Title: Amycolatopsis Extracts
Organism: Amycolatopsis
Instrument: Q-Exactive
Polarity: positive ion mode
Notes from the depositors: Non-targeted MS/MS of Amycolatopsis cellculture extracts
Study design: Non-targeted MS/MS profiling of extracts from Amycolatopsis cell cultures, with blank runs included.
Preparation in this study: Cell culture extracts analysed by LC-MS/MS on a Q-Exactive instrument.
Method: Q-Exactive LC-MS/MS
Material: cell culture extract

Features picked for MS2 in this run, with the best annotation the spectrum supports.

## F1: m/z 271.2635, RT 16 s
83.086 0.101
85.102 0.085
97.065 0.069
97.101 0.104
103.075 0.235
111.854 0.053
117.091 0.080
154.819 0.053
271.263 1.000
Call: Ion C17H35O2+, likely [M+H]+ of C17H34O2; structure open. Likely class: Fatty Acyls.
Candidates for C17H34O2 [M+H]+, with the chance of each: Methyl hexadecanoate, CCCCCCCCCCCCCCCC(=O)OC, p=0.30 | Ethyl pentadecanoate, CCCCCCCCCCCCCCC(=O)OCC, p=0.04 | other, p=0.66
Peak assignments: 83.086 = C6H11+ | 85.102 = C6H13+ | 97.065 = C6H9O+ | 97.101 = C7H13+ | 103.075 = C5H11O2+ | 117.091 = C6H13O2+ | 271.263 = precursor

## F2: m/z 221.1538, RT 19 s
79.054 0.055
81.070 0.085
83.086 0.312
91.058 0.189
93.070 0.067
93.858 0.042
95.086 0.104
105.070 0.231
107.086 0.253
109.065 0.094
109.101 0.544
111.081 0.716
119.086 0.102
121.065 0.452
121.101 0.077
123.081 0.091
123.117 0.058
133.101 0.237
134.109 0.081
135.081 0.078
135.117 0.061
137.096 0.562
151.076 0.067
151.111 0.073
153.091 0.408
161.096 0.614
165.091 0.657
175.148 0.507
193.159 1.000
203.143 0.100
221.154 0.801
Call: Composition C14H21O2+; not identified further.
Peak assignments: 79.054 = C6H7+ | 81.070 = C6H9+ | 83.086 = C6H11+ | 93.070 = C7H9+ | 95.086 = C7H11+ | 105.070 = C8H9+ | 107.086 = C8H11+ | 109.065 = C7H9O+ | 109.101 = C8H13+ | 111.081 = C7H11O+ | 119.086 = C9H11+ | 121.065 = C8H9O+ | 121.101 = C9H13+ | 123.081 = C8H11O+ loss of C6H10O | 123.117 = C9H15+ loss of C5H6O2 | 133.101 = C10H13+ loss of C4H8O2 | 135.081 = C9H11O+ loss of C5H10O | 135.117 = C10H15+ loss of C4H6O2 | 137.096 = C9H13O+ loss of C5H8O | 151.076 = C9H11O2+ loss of C5H10 | 151.111 = C10H15O+ loss of C4H6O | 153.091 = C9H13O2+ loss of C5H8 | 161.096 = C11H13O+ loss of C3H8O | 165.091 = C10H13O2+ loss of C4H8 | 175.148 = C13H19+ loss of CH2O2 | 193.159 = C13H21O+ loss of CO | 203.143 = C14H19O+ loss of H2O | 221.154 = precursor

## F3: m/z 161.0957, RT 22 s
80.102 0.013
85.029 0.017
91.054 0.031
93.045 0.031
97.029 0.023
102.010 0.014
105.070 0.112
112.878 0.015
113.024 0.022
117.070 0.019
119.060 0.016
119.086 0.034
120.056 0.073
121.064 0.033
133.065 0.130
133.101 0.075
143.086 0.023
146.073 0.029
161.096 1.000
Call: Composition C11H13O+; not identified further.
Peak assignments: 91.054 = C7H7+ loss of C4H6O | 105.070 = C8H9+ loss of C3H4O | 117.070 = C9H9+ loss of C2H4O | 119.086 = C9H11+ loss of C2H2O | 121.064 = C8H9O+ loss of C3H4 | 133.065 = C9H9O+ loss of C2H4 | 133.101 = C10H13+ loss of CO | 143.086 = C11H11+ loss of H2O | 146.073 = C10H10O+• | 161.096 = precursor

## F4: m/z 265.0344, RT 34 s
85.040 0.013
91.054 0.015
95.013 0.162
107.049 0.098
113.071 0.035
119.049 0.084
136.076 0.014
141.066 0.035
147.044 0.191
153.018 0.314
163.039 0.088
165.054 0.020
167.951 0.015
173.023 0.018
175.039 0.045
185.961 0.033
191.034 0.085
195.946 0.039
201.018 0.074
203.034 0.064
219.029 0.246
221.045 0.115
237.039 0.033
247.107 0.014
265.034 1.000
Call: Composition C12H9O7+; not identified further.
Peak assignments: 95.013 = C5H3O2+ | 119.049 = C8H7O+ | 147.044 = C9H7O2+ | 153.018 = C7H5O4+ | 163.039 = C9H7O3+ | 165.054 = C9H9O3+ loss of C3O4 | 175.039 = C10H7O3+ loss of C2H2O4 | 191.034 = C10H7O4+ loss of C2H2O3 | 203.034 = C11H7O4+ loss of CH2O3 | 219.029 = C11H7O5+ loss of CH2O2 | 221.045 = C11H9O5+ loss of CO2 | 237.039 = C11H9O6+ loss of CO | 265.034 = precursor

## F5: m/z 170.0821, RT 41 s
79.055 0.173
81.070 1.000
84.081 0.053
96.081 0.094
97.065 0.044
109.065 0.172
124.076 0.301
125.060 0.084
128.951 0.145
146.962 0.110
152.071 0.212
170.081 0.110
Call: Composition C8H12NO3+; not identified further.
Peak assignments: 79.055 = C6H7+ loss of C2H5NO3 | 81.070 = C6H9+ loss of C2H3NO3 | 84.081 = C5H10N+ loss of C3H2O3 | 96.081 = C6H10N+ loss of C2H2O3 | 97.065 = C6H9O+ loss of C2H3NO2 | 109.065 = C7H9O+ loss of CH3NO2 | 124.076 = C7H10NO+ loss of CH2O2 | 125.060 = C7H9O2+ loss of CH3NO | 152.071 = C8H10NO2+ loss of H2O | 170.081 = precursor

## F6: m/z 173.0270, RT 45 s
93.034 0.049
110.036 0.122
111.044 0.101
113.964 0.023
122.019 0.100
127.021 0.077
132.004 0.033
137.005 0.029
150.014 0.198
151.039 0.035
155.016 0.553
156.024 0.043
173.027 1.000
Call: Ion C7H9O3S+, likely [M+H]+ of C7H8O3S; structure open.
Peak assignments: 93.034 = C6H5O+ loss of CH4O2S | 110.036 = C6H6O2+• | 111.044 = C6H7O2+ loss of CH2OS | 127.021 = C6H7OS+ loss of CH2O2 | 137.005 = C7H5OS+ loss of 2 H2O | 155.016 = C7H7O2S+ loss of H2O | 173.027 = precursor

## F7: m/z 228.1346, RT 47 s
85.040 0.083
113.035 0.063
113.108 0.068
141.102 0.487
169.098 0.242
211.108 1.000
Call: Ion C10H18N3O3+, likely [M+H]+ of C10H17N3O3; structure open. Likely class: Carboxylic acids and derivatives.
Candidates for C10H17N3O3 [M+H]+, with the chance of each: Cordycedipeptide A, CCC(C)C1NC(=O)C(CC(N)=O)NC1=O, p=0.39 | CC(C)CC1NC(=O)C(CC(N)=O)NC1=O, p=0.20 | other, p=0.41
Peak assignments: 85.040 = C3H5N2O+ | 113.035 = C4H5N2O2+ | 113.108 = C6H13N2+ | 141.102 = C7H13N2O+ loss of C3H5NO2 | 169.098 = C8H13N2O2+ loss of C2H5NO | 211.108 = C10H15N2O3+ loss of NH3

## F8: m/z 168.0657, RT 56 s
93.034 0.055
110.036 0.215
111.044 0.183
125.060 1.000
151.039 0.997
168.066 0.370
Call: Composition C8H10NO3+; not identified further. Likely class: Phenols.
Peak assignments: 93.034 = C6H5O+ loss of C2H5NO2 | 110.036 = C6H6O2+• | 111.044 = C6H7O2+ loss of C2H3NO | 125.060 = C7H9O2+ loss of HNCO | 151.039 = C8H7O3+ loss of NH3 | 168.066 = precursor

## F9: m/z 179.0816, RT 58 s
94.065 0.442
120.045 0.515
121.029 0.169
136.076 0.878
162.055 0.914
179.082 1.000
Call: Composition C9H11N2O2+; not identified further. Likely class: Benzene and substituted derivatives.
Peak assignments: 94.065 = C6H8N+ loss of C3H3NO2 | 120.045 = C7H6NO+ loss of C2H5NO | 121.029 = C7H5O2+ loss of C2H6N2 | 136.076 = C8H10NO+ loss of HNCO | 162.055 = C9H8NO2+ loss of NH3 | 179.082 = precursor

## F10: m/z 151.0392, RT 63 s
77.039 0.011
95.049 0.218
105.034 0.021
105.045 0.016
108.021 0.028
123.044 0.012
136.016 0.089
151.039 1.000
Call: Composition C8H7O3+; not identified further.
Peak assignments: 77.039 = C6H5+ loss of C2H2O3 | 95.049 = C6H7O+ loss of C2O2 | 105.034 = C7H5O+ loss of CH2O2 | 108.021 = C6H4O2+• | 123.044 = C7H7O2+ loss of CO | 136.016 = C7H4O3+• | 151.039 = precursor

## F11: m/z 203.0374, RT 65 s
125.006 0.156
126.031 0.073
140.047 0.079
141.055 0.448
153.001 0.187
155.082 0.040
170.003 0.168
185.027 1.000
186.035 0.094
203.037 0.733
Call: Ion C8H11O4S+, likely [M+H]+ of C8H10O4S; structure open.
Peak assignments: 125.006 = C6H5OS+ loss of C2H6O3 | 141.055 = C7H9O3+ loss of CH2OS | 153.001 = C7H5O2S+ loss of CH6O2 | 170.003 = C7H6O3S+• | 185.027 = C8H9O3S+ loss of H2O | 203.037 = precursor

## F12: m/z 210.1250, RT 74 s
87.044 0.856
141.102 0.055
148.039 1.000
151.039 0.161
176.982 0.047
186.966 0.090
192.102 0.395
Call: No annotation.

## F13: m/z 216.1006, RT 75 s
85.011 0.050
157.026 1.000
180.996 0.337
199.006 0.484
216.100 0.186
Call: Composition C11H15NNaO2+; not identified further. Another ion of the same compound would help confirm this.
Peak assignments: 157.026 = C8H6NaO2+ loss of C3H9N | 216.100 = precursor

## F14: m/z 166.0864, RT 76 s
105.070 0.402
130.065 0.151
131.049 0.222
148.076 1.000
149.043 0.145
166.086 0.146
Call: Ion C9H12NO2+, likely [M+H]+ of C9H11NO2; structure open.
Candidates for C9H11NO2 [M+H]+, with the chance of each: 2-(2-aminoethyl)benzoic acid, NCCc1ccccc1C(=O)O, p=0.30 | other, p=0.70
Peak assignments: 105.070 = C8H9+ loss of CH3NO2 | 130.065 = C9H8N+ loss of 2 H2O | 131.049 = C9H7O+ loss of H2O + NH3 | 148.076 = C9H10NO+ loss of H2O | 166.086 = precursor

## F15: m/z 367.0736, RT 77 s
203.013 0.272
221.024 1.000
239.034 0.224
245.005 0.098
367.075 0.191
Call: No confident match or formula.

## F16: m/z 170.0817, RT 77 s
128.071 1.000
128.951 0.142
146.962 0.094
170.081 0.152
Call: Composition C8H12NO3+; not identified further.
Peak assignments: 128.071 = C6H10NO2+ loss of C2H2O | 170.081 = precursor

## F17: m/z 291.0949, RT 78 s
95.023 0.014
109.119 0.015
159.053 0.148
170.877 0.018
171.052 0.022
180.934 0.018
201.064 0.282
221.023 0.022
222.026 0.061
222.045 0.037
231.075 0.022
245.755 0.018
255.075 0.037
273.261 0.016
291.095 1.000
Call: Ion C12H16N2NaO5+, likely [M+Na]+ of C12H16N2O5; structure open.
Peak assignments: 95.023 = C4H3N2O+ | 159.053 = C7H8N2NaO+ | 171.052 = C8H8N2NaO+ | 201.064 = C9H10N2NaO2+ loss of C3H6O3 | 222.026 = C7H7N2NaO5+• | 231.075 = C10H12N2NaO3+ loss of C2H4O2 | 291.095 = precursor

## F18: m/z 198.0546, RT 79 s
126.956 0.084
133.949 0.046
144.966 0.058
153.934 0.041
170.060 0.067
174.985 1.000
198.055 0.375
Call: No annotation.
